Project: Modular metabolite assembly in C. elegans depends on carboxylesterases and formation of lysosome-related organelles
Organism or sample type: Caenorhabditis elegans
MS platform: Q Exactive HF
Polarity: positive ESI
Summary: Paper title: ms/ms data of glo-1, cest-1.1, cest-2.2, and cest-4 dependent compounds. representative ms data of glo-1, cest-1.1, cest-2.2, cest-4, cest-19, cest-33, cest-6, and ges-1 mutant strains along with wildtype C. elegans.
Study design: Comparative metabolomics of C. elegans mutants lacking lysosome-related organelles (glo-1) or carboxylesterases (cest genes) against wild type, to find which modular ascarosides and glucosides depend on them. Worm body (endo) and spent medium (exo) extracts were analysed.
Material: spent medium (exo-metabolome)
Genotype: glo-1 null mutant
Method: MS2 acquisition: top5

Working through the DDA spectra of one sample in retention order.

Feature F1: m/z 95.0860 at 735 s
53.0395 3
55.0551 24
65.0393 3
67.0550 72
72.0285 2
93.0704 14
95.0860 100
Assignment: Ion formula C7H11+; adduct and structure open. Confidence 1.00.
Candidates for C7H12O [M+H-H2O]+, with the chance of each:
0.13 2E,4Z-Heptadien-1-ol, CCC=CC=CCO
0.87 none of these
Peaks:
95.0860 C7H11+ (precursor)
67.0550 C5H7+ (loss of C2H4)
65.0393 C5H5+ (loss of C2H6)
55.0551 C4H7+ (loss of C3H4)
53.0395 C4H5+ (loss of C3H6)

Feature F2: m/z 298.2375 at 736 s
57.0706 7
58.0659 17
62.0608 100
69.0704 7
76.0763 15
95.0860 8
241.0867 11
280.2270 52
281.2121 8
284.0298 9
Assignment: Ion formula C17H32NO3+; adduct and structure open. Confidence 0.97.
Peaks:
281.2121 C17H29O3+ (loss of NH3)
95.0860 C7H11+
76.0763 C3H10NO+
69.0704 C5H9+
62.0608 C2H8NO+
58.0659 C3H8N+
57.0706 C4H9+

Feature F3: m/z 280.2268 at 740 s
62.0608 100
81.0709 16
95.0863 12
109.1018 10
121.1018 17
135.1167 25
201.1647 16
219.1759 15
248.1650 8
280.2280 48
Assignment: Level 3: NAE 15:3 | C17H29NO2 | [M+H]+.
Peaks:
280.2280 C17H30NO2+ (precursor)
219.1759 C15H23O+ (loss of C2H7NO)
201.1647 C15H21+ (loss of C2H9NO2)
135.1167 C10H15+
121.1018 C9H13+
109.1018 C8H13+
95.0863 C7H11+
81.0709 C6H9+
62.0608 C2H8NO+

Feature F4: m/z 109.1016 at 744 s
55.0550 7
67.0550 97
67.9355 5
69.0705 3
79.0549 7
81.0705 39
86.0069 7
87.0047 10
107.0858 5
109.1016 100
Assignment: Ion formula C8H13+; adduct and structure open. Confidence 1.00.
Peaks:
109.1016 C8H13+ (precursor)
81.0705 C6H9+ (loss of C2H4)
79.0549 C6H7+ (loss of C2H6)
67.0550 C5H7+ (loss of C3H6)
55.0550 C4H7+ (loss of C4H6)

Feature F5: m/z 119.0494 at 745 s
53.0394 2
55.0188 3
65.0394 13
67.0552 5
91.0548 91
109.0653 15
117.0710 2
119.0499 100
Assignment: Ion formula C8H7O+; adduct and structure open. Confidence 1.00.
Peaks:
119.0499 C8H7O+ (precursor)
91.0548 C7H7+ (loss of CO)
65.0394 C5H5+ (loss of C3H2O)

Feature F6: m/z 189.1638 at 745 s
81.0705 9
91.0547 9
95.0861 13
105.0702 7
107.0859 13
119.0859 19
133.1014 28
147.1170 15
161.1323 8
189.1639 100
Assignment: Ion formula C14H21+; adduct and structure open. Confidence 1.00.
Peaks:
189.1639 C14H21+ (precursor)
161.1323 C12H17+ (loss of C2H4)
147.1170 C11H15+ (loss of C3H6)
133.1014 C10H13+ (loss of C4H8)
119.0859 C9H11+ (loss of C5H10)
107.0859 C8H11+ (loss of C6H10)
105.0702 C8H9+ (loss of C6H12)
95.0861 C7H11+ (loss of C7H10)
91.0547 C7H7+ (loss of C7H14)
81.0705 C6H9+

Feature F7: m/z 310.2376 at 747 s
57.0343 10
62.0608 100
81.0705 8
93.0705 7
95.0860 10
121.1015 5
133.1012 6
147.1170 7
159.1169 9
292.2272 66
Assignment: Ion formula C18H32NO3+; adduct and structure open. Confidence 0.99.
Peaks:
159.1169 C12H15+
147.1170 C11H15+
133.1012 C10H13+
121.1015 C9H13+
95.0860 C7H11+
93.0705 C7H9+
81.0705 C6H9+
62.0608 C2H8NO+
57.0343 C3H5O+

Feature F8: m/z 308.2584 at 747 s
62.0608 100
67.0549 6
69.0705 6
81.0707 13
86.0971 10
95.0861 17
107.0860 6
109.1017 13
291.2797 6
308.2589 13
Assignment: N-acylethanolamine; NAE 17:3; C19H33NO2; [M+H]+.
Peaks:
308.2589 C19H34NO2+ (precursor)
109.1017 C8H13+
107.0860 C8H11+
95.0861 C7H11+
81.0707 C6H9+
69.0705 C5H9+
67.0549 C5H7+
62.0608 C2H8NO+
